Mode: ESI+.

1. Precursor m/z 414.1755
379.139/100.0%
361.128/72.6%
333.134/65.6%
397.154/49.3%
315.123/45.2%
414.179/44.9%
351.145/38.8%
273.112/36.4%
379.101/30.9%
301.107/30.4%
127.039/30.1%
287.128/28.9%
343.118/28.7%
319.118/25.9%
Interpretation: Ion C19H28NO9+, likely [M+NH4]+ of C19H24O9; structure open. Retention 4.1 min.
Annotated peaks: 127.039: C6H7O3+ | 273.112: C16H17O4+ loss of C3H11NO5 | 287.128: C17H19O4+ loss of C2H9NO5 | 301.107: C17H17O5+ loss of C2H11NO4 | 315.123: C18H19O5+ loss of CH9NO4 | 319.118: C17H19O6+ loss of C2H9NO3 | 333.134: C18H21O6+ loss of CH7NO3 | 343.118: C19H19O6+ loss of H9NO3 | 351.145: C18H23O7+ loss of CH5NO2 | 361.128: C19H21O7+ loss of 2 H2O + NH3 | 379.139: C19H23O8+ loss of H2O + NH3 | 414.179: C19H28NO9+ (precursor)

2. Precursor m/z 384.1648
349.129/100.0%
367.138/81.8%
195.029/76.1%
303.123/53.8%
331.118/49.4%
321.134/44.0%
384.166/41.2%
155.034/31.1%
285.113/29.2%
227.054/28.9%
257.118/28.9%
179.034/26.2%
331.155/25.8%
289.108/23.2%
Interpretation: Composition C18H26NO8+; not identified further. Retention 4.1 min.
Annotated peaks: 155.034: C7H7O4+ | 179.034: C9H7O4+ | 195.029: C9H7O5+ loss of C9H19NO3 | 257.118: C16H17O3+ loss of C2H9NO5 | 285.113: C17H17O4+ loss of CH9NO4 | 289.108: C16H17O5+ loss of C2H9NO3 | 303.123: C17H19O5+ loss of CH7NO3 | 321.134: C17H21O6+ loss of CH5NO2 | 331.118: C18H19O6+ loss of 2 H2O + NH3 | 349.129: C18H21O7+ loss of H2O + NH3 | 384.166: C18H26NO8+ (precursor)

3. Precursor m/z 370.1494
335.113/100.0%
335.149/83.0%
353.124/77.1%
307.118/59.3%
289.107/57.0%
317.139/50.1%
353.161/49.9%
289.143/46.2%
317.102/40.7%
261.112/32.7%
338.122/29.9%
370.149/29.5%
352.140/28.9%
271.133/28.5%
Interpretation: Composition C17H24NO8+; not identified further. Retention 4.2 min.
Annotated peaks: 261.112: C15H17O4+ loss of C2H7NO4 | 289.107: C16H17O5+ loss of CH7NO3 | 307.118: C16H19O6+ loss of CH5NO2 | 335.113: C17H19O7+ loss of H2O + NH3 | 352.140: C17H22NO7+ loss of H2O | 353.124: C17H21O8+ loss of NH3 | 370.149: C17H24NO8+ (precursor)

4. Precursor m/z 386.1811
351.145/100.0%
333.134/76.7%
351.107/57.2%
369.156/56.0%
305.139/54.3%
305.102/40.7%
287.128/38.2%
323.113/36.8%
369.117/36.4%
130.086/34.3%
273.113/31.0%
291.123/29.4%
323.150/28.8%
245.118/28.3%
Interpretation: Composition C18H28NO8+; not identified further. Retention 4.2 min.
Annotated peaks: 245.118: C15H17O3+ loss of C3H11NO5 | 273.113: C16H17O4+ loss of C2H11NO4 | 287.128: C17H19O4+ loss of CH9NO4 | 291.123: C16H19O5+ loss of C2H9NO3 | 305.102: C16H17O6+ loss of C2H11NO2 | 305.139: C17H21O5+ loss of CH7NO3 | 323.113: C16H19O7+ loss of C2H9NO | 323.150: C17H23O6+ loss of CH5NO2 | 333.134: C18H21O6+ loss of 2 H2O + NH3 | 351.145: C18H23O7+ loss of H2O + NH3 | 369.156: C18H25O8+ loss of NH3

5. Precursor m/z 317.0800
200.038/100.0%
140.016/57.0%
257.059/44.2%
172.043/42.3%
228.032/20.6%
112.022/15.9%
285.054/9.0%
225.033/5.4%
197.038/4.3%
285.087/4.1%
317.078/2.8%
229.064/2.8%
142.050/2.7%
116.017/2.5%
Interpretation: Ion C12H17N2O6S+, likely [M+H]+ of C12H16N2O6S; structure open. Likely class: Carboxylic acids and derivatives. Retention 4.3 min.
Chance of each structure for C12H16N2O6S [M+H]+: COC(=O)CNC(=O)C1CSC2(C(=O)OC)CCC(=O)N12 (in silico) 11% | something else 89%
Annotated peaks: 112.022: C5H6NS+ | 140.016: C6H6NOS+ loss of C6H11NO5 | 172.043: C7H10NO2S+ loss of C5H7NO4 | 197.038: C8H9N2O2S+ loss of C4H8O4 | 200.038: C8H10NO3S+ loss of C4H7NO3 | 225.033: C9H9N2O3S+ loss of C3H8O3 | 228.032: C9H10NO4S+ loss of C3H7NO2 | 257.059: C10H13N2O4S+ loss of C2H4O2 | 317.078: C12H17N2O6S+ (precursor)

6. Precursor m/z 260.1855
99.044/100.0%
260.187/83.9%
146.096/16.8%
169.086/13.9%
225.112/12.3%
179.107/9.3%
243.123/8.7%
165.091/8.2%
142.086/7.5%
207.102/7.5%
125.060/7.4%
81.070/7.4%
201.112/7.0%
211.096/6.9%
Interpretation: Composition C13H26NO4+; not identified further. Retention 4.3 min.
Annotated peaks: 81.070: C6H9+ loss of C7H17NO4 | 99.044: C5H7O2+ loss of C8H19NO2 | 125.060: C7H9O2+ loss of C6H17NO2 | 142.086: C7H12NO2+ loss of C6H14O2 | 146.096: C10H12N+ loss of C3H14O4 | 165.091: C10H13O2+ loss of C3H13NO2 | 179.107: C11H15O2+ loss of C2H11NO2 | 201.112: C10H17O4+ loss of C3H9N | 260.187: C13H26NO4+ (precursor)

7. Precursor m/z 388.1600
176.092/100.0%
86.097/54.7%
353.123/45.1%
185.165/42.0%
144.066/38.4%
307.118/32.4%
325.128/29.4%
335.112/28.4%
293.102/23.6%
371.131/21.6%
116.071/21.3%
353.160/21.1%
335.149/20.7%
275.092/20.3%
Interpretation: Composition C17H26NO9+; not identified further. Retention 4.4 min.
Annotated peaks: 176.092: C7H14NO4+ | 275.092: C15H15O5+ loss of C2H11NO4 | 293.102: C15H17O6+ loss of C2H9NO3 | 307.118: C16H19O6+ loss of CH7NO3 | 325.128: C16H21O7+ loss of CH5NO2

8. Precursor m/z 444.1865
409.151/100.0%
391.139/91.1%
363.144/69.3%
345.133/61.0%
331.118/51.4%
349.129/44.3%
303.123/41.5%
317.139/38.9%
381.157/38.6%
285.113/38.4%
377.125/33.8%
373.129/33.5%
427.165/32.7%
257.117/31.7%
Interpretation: Ion C20H30NO10+, likely [M+NH4]+ of C20H26O10; structure open. Retention 4.5 min.
Annotated peaks: 285.113: C17H17O4+ loss of C3H13NO6 | 303.123: C17H19O5+ loss of C3H11NO5 | 317.139: C18H21O5+ loss of C2H9NO5 | 331.118: C18H19O6+ loss of C2H11NO4 | 345.133: C19H21O6+ loss of CH9NO4 | 349.129: C18H21O7+ loss of C2H9NO3 | 363.144: C19H23O7+ loss of CH7NO3 | 373.129: C20H21O7+ loss of H9NO3 | 377.125: C19H21O8+ loss of CH9NO2 | 391.139: C20H23O8+ loss of 2 H2O + NH3 | 409.151: C20H25O9+ loss of H2O + NH3

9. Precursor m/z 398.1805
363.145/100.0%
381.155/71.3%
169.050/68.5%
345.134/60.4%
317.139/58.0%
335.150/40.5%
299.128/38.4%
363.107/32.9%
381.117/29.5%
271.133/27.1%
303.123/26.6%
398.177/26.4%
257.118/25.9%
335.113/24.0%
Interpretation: Composition C19H28NO8+; not identified further. Retention 4.5 min.
Annotated peaks: 169.050: C8H9O4+ | 257.118: C16H17O3+ loss of C3H11NO5 | 271.133: C17H19O3+ loss of C2H9NO5 | 299.128: C18H19O4+ loss of CH9NO4 | 303.123: C17H19O5+ loss of C2H9NO3 | 317.139: C18H21O5+ loss of CH7NO3 | 335.113: C17H19O7+ loss of C2H9NO | 335.150: C18H23O6+ loss of CH5NO2 | 345.134: C19H21O6+ loss of 2 H2O + NH3 | 363.145: C19H23O7+ loss of H2O + NH3 | 381.155: C19H25O8+ loss of NH3 | 398.177: C19H28NO8+ (precursor)

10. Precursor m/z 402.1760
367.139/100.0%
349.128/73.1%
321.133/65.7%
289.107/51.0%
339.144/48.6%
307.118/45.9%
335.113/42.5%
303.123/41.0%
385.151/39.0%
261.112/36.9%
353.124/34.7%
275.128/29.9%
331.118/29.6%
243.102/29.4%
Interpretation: Composition C18H28NO9+; not identified further. Retention 4.5 min.
Annotated peaks: 243.102: C15H15O3+ loss of C3H13NO6 | 261.112: C15H17O4+ loss of C3H11NO5 | 275.128: C16H19O4+ loss of C2H9NO5 | 289.107: C16H17O5+ loss of C2H11NO4 | 303.123: C17H19O5+ loss of CH9NO4 | 307.118: C16H19O6+ loss of C2H9NO3 | 321.133: C17H21O6+ loss of CH7NO3 | 331.118: C18H19O6+ loss of H9NO3 | 335.113: C17H19O7+ loss of CH9NO2 | 339.144: C17H23O7+ loss of CH5NO2 | 349.128: C18H21O7+ loss of 2 H2O + NH3 | 353.124: C17H21O8+ loss of CH7NO | 367.139: C18H23O8+ loss of H2O + NH3 | 385.151: C18H25O9+ loss of NH3

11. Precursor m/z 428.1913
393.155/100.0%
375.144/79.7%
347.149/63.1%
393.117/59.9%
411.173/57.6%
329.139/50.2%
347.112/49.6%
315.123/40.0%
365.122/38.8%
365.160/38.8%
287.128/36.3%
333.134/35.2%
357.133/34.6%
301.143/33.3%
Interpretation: Ion C20H30NO9+, likely [M+NH4]+ of C20H26O9; structure open. Retention 4.6 min.
Annotated peaks: 287.128: C17H19O4+ loss of C3H11NO5 | 301.143: C18H21O4+ loss of C2H9NO5 | 315.123: C18H19O5+ loss of C2H11NO4 | 329.139: C19H21O5+ loss of CH9NO4 | 333.134: C18H21O6+ loss of C2H9NO3 | 347.149: C19H23O6+ loss of CH7NO3 | 357.133: C20H21O6+ loss of H9NO3 | 365.160: C19H25O7+ loss of CH5NO2 | 375.144: C20H23O7+ loss of 2 H2O + NH3 | 393.155: C20H25O8+ loss of H2O + NH3

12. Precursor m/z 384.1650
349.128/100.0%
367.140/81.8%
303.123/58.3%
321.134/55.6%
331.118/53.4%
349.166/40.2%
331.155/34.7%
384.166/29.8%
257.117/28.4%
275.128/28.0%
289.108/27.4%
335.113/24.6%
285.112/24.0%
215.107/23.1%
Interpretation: Composition C18H26NO8+; not identified further. Retention 4.6 min.
Annotated peaks: 215.107: C14H15O2+ loss of C4H11NO6 | 257.117: C16H17O3+ loss of C2H9NO5 | 275.128: C16H19O4+ loss of C2H7NO4 | 285.112: C17H17O4+ loss of CH9NO4 | 289.108: C16H17O5+ loss of C2H9NO3 | 303.123: C17H19O5+ loss of CH7NO3 | 321.134: C17H21O6+ loss of CH5NO2 | 331.118: C18H19O6+ loss of 2 H2O + NH3 | 335.113: C17H19O7+ loss of CH7NO | 349.128: C18H21O7+ loss of H2O + NH3 | 367.140: C18H23O8+ loss of NH3 | 384.166: C18H26NO8+ (precursor)

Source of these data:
Source given for the study: environmental samples
Instrument: Q Exactive
Sample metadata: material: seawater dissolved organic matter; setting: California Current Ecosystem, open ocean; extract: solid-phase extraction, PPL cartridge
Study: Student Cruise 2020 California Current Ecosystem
Keywords: DOM, Ocean, CCE
MassIVE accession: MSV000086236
